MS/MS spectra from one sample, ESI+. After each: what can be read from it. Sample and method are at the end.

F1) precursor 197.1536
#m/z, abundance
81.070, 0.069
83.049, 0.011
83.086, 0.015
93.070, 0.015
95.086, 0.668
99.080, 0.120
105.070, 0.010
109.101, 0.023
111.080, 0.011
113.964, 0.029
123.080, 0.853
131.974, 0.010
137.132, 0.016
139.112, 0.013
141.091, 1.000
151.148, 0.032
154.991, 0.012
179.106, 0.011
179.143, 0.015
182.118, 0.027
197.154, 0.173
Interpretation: Composition C12H21O2+; not identified further. (p = 1.00). Retention time: 9.4 min.
Fragment ions: 197.154 = precursor; 141.091 = C8H13O2+ (loss of C4H8); 123.080 = C8H11O+ (loss of C4H10O); 99.080 = C6H11O+ (loss of C6H10O); 95.086 = C7H11+ (loss of C5H10O2); 81.070 = C6H9+ (loss of C6H12O2)

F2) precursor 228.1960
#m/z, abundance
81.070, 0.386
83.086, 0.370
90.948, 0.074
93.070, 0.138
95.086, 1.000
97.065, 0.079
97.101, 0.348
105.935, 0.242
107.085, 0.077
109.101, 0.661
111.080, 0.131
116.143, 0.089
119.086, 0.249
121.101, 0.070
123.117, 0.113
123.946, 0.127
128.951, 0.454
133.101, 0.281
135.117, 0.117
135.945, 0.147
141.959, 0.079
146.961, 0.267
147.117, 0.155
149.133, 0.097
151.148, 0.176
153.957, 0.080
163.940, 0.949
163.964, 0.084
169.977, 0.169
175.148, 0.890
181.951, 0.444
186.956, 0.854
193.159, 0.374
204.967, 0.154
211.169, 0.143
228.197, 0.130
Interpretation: Composition C13H26NO2+; not identified further. (p = 1.00). Retention time: 9.3 min.
Fragment ions: 228.197 = precursor; 211.169 = C13H23O2+ (loss of NH3); 193.159 = C13H21O+ (loss of H2O + NH3); 175.148 = C13H19+ (loss of 2 H2O + NH3); 151.148 = C11H19+ (loss of C2H7NO2); 149.133 = C11H17+ (loss of C2H9NO2); 147.117 = C11H15+ (loss of C2H11NO2); 135.117 = C10H15+ (loss of C3H11NO2); 133.101 = C10H13+ (loss of C3H13NO2); 123.117 = C9H15+ (loss of C4H11NO2); 121.101 = C9H13+ (loss of C4H13NO2); 119.086 = C9H11+ (loss of C4H15NO2); 116.143 = C7H18N+ (loss of C6H8O2); 111.080 = C7H11O+ (loss of C6H15NO); 109.101 = C8H13+ (loss of C5H13NO2); 107.085 = C8H11+ (loss of C5H15NO2); 97.101 = C7H13+ (loss of C6H13NO2); 97.065 = C6H9O+ (loss of C7H17NO); 95.086 = C7H11+ (loss of C6H15NO2); 93.070 = C7H9+ (loss of C6H17NO2); 83.086 = C6H11+ (loss of C7H15NO2); 81.070 = C6H9+ (loss of C7H17NO2)

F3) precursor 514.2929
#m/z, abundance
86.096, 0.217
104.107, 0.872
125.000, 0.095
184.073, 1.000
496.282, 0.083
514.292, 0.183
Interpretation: [M+H]+ of LPC 18:5, C26H44NO7P (rule-based lipid annotation). Retention time: 9.4 min.
Fragment ions: 514.292 = precursor; 496.282 = C26H43NO6P+ (loss of H2O); 184.073 = C5H15NO4P+; 125.000 = C2H6O4P+; 104.107 = C5H14NO+; 86.096 = C5H12N+

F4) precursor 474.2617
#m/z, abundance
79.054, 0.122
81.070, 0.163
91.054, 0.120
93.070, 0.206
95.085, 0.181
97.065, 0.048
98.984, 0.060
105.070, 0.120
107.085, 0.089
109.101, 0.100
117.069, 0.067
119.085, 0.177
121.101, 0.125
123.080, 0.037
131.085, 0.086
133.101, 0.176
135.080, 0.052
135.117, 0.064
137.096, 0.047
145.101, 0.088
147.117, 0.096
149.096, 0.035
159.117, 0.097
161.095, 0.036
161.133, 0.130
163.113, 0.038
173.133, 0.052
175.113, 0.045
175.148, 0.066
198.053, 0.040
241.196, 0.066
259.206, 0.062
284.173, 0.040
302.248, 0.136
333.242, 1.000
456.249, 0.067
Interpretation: LPE 18:4, C23H40NO7P, [M+H]+; lysophosphatidylethanolamine by its class-specific fragments. Double-bond position and branching are not determined. Retention time: 9.5 min.
Fragment ions: 333.242 = C21H33O3+ (loss of C2H8NO4P); 302.248 = C20H32NO+ (loss of C3H9O6P); 259.206 = C18H27O+; 175.148 = C13H19+; 173.133 = C13H17+; 161.133 = C12H17+; 159.117 = C12H15+; 147.117 = C11H15+; 145.101 = C11H13+; 137.096 = C9H13O+; 135.117 = C10H15+; 135.080 = C9H11O+; 133.101 = C10H13+; 131.085 = C10H11+; 121.101 = C9H13+; 119.085 = C9H11+; 117.069 = C9H9+; 109.101 = C8H13+; 107.085 = C8H11+; 105.070 = C8H9+; 98.984 = H4O4P+; 97.065 = C6H9O+; 95.085 = C7H11+; 93.070 = C7H9+; 91.054 = C7H7+; 81.070 = C6H9+; 79.054 = C6H7+

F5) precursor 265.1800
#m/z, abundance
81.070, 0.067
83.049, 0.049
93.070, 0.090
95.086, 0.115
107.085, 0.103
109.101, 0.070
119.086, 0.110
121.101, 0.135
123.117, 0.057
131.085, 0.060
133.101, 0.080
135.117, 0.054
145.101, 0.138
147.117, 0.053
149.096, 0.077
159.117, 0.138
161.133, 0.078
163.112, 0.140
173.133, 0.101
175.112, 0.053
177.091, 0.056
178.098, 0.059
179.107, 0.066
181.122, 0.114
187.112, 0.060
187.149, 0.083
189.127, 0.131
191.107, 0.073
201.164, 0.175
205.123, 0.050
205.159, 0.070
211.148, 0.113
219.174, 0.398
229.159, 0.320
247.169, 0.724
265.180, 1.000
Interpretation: Ion C16H25O3+, likely [M+H]+ of C16H24O3; structure open. (p = 0.90). Retention time: 9.4 min.
Fragment ions: 265.180 = precursor; 247.169 = C16H23O2+ (loss of H2O); 229.159 = C16H21O+ (loss of 2 H2O); 219.174 = C15H23O+ (loss of CH2O2); 211.148 = C16H19+ (loss of 3 H2O); 205.159 = C14H21O+ (loss of C2H4O2); 205.123 = C13H17O2+ (loss of C3H8O); 201.164 = C15H21+ (loss of CH2O2 + H2O); 191.107 = C12H15O2+ (loss of C4H10O); 189.127 = C13H17O+ (loss of C3H8O2); 187.149 = C14H19+ (loss of C2H6O3); 187.112 = C13H15O+ (loss of C3H10O2); 181.122 = C11H17O2+ (loss of C5H8O); 179.107 = C11H15O2+ (loss of C5H10O); 177.091 = C11H13O2+ (loss of C5H12O); 175.112 = C12H15O+ (loss of C4H10O2); 173.133 = C13H17+ (loss of C3H8O3); 163.112 = C11H15O+ (loss of C5H10O2); 161.133 = C12H17+ (loss of C4H8O3); 159.117 = C12H15+ (loss of C4H10O3); 149.096 = C10H13O+ (loss of C6H12O2); 147.117 = C11H15+ (loss of C5H10O3); 145.101 = C11H13+ (loss of C5H12O3); 135.117 = C10H15+ (loss of C6H10O3); 133.101 = C10H13+ (loss of C6H12O3); 131.085 = C10H11+ (loss of C6H14O3); 123.117 = C9H15+ (loss of C7H10O3); 121.101 = C9H13+ (loss of C7H12O3); 119.086 = C9H11+ (loss of C7H14O3); 109.101 = C8H13+ (loss of C8H12O3); 107.085 = C8H11+ (loss of C8H14O3); 95.086 = C7H11+ (loss of C9H14O3); 93.070 = C7H9+ (loss of C9H16O3); 83.049 = C5H7O+ (loss of C11H18O2); 81.070 = C6H9+ (loss of C10H16O3)

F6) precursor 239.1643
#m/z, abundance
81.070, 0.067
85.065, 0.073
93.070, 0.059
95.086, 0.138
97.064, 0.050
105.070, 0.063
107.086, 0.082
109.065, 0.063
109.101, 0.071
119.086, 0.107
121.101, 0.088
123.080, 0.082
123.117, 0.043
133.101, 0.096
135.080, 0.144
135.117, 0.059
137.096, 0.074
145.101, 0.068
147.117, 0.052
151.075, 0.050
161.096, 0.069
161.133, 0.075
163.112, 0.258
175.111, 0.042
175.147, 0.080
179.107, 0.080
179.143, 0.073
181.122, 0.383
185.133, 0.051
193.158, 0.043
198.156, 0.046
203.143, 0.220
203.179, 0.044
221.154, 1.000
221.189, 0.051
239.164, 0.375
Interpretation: Ion C14H23O3+, likely [M+H]+ of C14H22O3; structure open. (p = 0.97). Retention time: 9.4 min.
Fragment ions: 239.164 = precursor; 221.154 = C14H21O2+ (loss of H2O); 203.143 = C14H19O+ (loss of 2 H2O); 193.158 = C13H21O+ (loss of CH2O2); 181.122 = C11H17O2+ (loss of C3H6O); 179.143 = C12H19O+ (loss of C2H4O2); 179.107 = C11H15O2+ (loss of C3H8O); 175.147 = C13H19+ (loss of CH2O2 + H2O); 175.111 = C12H15O+ (loss of C2H8O2); 163.112 = C11H15O+ (loss of C3H8O2); 161.133 = C12H17+ (loss of C2H6O3); 161.096 = C11H13O+ (loss of C3H10O2); 151.075 = C9H11O2+ (loss of C5H12O); 147.117 = C11H15+ (loss of C3H8O3); 145.101 = C11H13+ (loss of C3H10O3); 137.096 = C9H13O+ (loss of C5H10O2); 135.117 = C10H15+ (loss of C4H8O3); 135.080 = C9H11O+ (loss of C5H12O2); 133.101 = C10H13+ (loss of C4H10O3); 123.117 = C9H15+ (loss of C5H8O3); 123.080 = C8H11O+ (loss of C6H12O2); 121.101 = C9H13+ (loss of C5H10O3); 119.086 = C9H11+ (loss of C5H12O3); 109.101 = C8H13+ (loss of C6H10O3); 109.065 = C7H9O+ (loss of C7H14O2); 107.086 = C8H11+ (loss of C6H12O3); 105.070 = C8H9+ (loss of C6H14O3); 97.064 = C6H9O+ (loss of C8H14O2); 95.086 = C7H11+ (loss of C7H12O3); 93.070 = C7H9+ (loss of C7H14O3); 85.065 = C5H9O+ (loss of C9H14O2); 81.070 = C6H9+ (loss of C8H14O3)

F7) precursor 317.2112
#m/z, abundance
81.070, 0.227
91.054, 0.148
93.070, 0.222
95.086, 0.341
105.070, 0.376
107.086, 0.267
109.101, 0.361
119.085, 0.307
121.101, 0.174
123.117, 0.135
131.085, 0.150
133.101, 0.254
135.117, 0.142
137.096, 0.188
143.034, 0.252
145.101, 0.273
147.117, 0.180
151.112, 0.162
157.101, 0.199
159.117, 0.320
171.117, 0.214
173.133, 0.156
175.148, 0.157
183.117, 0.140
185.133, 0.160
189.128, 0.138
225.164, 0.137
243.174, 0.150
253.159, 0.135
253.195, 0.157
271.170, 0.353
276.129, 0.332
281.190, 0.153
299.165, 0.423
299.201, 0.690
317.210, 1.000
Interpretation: Composition C20H29O3+; not identified further. (p = 1.00). Retention time: 9.5 min.
Fragment ions: 317.210 = precursor; 299.201 = C20H27O2+ (loss of H2O); 281.190 = C20H25O+ (loss of 2 H2O); 271.170 = C18H23O2+ (loss of C2H6O); 253.195 = C19H25+ (loss of CH2O2 + H2O); 253.159 = C18H21O+ (loss of C2H8O2); 243.174 = C17H23O+ (loss of C3H6O2); 225.164 = C17H21+ (loss of C3H8O3); 189.128 = C13H17O+ (loss of C7H12O2); 185.133 = C14H17+ (loss of C6H12O3); 183.117 = C14H15+ (loss of C6H14O3); 175.148 = C13H19+ (loss of C7H10O3); 173.133 = C13H17+ (loss of C7H12O3); 171.117 = C13H15+ (loss of C7H14O3); 159.117 = C12H15+ (loss of C8H14O3); 157.101 = C12H13+ (loss of C8H16O3); 151.112 = C10H15O+ (loss of C10H14O2); 147.117 = C11H15+ (loss of C9H14O3); 145.101 = C11H13+ (loss of C9H16O3); 137.096 = C9H13O+ (loss of C11H16O2); 135.117 = C10H15+ (loss of C10H14O3); 133.101 = C10H13+ (loss of C10H16O3); 131.085 = C10H11+ (loss of C10H18O3); 123.117 = C9H15+ (loss of C11H14O3); 121.101 = C9H13+ (loss of C11H16O3); 119.085 = C9H11+ (loss of C11H18O3); 109.101 = C8H13+; 107.086 = C8H11+; 105.070 = C8H9+; 95.086 = C7H11+; 93.070 = C7H9+; 91.054 = C7H7+; 81.070 = C6H9+

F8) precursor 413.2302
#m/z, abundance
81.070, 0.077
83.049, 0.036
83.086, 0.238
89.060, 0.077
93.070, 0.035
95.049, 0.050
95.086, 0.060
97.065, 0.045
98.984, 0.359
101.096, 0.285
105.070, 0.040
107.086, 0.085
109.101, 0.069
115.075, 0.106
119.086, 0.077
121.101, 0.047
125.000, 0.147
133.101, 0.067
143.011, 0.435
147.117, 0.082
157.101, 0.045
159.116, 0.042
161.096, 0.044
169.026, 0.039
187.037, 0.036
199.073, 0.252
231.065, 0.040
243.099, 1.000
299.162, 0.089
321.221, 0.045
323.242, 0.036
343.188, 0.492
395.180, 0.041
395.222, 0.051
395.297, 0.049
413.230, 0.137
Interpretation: Ion C18H38O8P+, likely [M+H]+ of C18H37O8P; structure open. Class: Organic phosphoric acids and derivatives. (p = 0.92). Retention time: 9.4 min.
Fragment ions: 413.230 = precursor; 343.188 = C14H32O7P+ (loss of C4H6O); 299.162 = C12H28O6P+ (loss of C6H10O2); 243.099 = C8H20O6P+ (loss of C10H18O2); 199.073 = C6H16O5P+; 161.096 = C11H13O+; 159.116 = C12H15+; 157.101 = C12H13+; 147.117 = C11H15+; 143.011 = C2H8O5P+; 133.101 = C10H13+; 125.000 = C2H6O4P+; 121.101 = C9H13+; 119.086 = C9H11+; 115.075 = C6H11O2+; 109.101 = C8H13+; 107.086 = C8H11+; 101.096 = C6H13O+; 98.984 = H4O4P+; 97.065 = C6H9O+; 95.086 = C7H11+; 95.049 = C6H7O+; 89.060 = C4H9O2+; 83.086 = C6H11+; 81.070 = C6H9+

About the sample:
Source given for the study: environmental samples
Instrument: Q Exactive
Preparation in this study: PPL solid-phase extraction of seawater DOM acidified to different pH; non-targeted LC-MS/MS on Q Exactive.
Material: seawater dissolved organic matter
Extract: PPL solid-phase extraction at pH 4
Treatment: sample pH 4 before extraction
Setting: coastal pier, seawater
Project: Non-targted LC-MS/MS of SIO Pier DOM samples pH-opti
